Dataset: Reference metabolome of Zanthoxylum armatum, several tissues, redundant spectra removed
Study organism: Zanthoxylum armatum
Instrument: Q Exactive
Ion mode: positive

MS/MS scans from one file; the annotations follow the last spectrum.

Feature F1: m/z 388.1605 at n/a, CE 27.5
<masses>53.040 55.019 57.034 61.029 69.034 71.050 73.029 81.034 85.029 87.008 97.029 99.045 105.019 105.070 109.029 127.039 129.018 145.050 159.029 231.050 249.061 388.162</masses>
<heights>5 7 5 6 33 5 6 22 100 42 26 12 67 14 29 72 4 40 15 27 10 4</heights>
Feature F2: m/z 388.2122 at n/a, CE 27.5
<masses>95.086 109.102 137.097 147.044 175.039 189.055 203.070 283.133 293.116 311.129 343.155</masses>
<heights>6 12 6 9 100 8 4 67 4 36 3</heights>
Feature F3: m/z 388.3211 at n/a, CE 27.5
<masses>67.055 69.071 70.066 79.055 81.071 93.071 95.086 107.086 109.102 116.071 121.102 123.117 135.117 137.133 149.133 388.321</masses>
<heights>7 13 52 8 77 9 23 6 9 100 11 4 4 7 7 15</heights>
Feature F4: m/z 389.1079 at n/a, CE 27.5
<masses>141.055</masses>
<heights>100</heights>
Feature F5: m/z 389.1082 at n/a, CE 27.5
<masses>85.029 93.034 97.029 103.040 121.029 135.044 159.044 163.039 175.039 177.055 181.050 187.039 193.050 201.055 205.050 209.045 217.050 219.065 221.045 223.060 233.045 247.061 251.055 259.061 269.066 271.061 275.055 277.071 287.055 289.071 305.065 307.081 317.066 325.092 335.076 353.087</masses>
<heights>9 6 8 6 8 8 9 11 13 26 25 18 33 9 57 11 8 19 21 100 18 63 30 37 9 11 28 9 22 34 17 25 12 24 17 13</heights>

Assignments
F1 (388.1605): C17H26NO9+; most likely C17H22O9 as [M+NH4]+. No structure assigned. Class: Organooxygen compounds. Confidence 0.99.
Ranked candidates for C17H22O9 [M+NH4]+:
- O=C(O)CC(=O)OCC1OC(OCCc2ccccc2)C(O)C(O)C1O (in silico), p=0.15
- other, p=0.85
F2 (388.2122): Main product ions: 283.133 C18H19O3+, 175.039 C10H7O3+. The ion is C22H30NO5+. Confidence 0.93.
F3 (388.3211): C25H42NO2+; most likely C25H41NO2 as [M+H]+. No structure assigned. Confidence 0.92.
Ranked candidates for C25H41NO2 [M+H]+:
- CC(C)=CCCC(C)=CCCC(C)=CCCC(C)=CCN1CCCC1C(=O)O (in silico), p=0.21
- other, p=0.79
F4 (389.1079): C16H21O11+; most likely C16H20O11 as [M+H]+. No structure assigned. Class: Organooxygen compounds.
Ranked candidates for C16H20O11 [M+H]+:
- COc1cc(O)cc(OC2OC(COC(=O)CC(=O)O)C(O)C(O)C2O)c1 (in silico), p=0.17
- other, p=0.83
F5 (389.1082): Peaks explained: 247.061 C13H11O5+, 223.060 C11H11O5+, 205.050 C11H9O4+. Level 4: C16H21O11+.
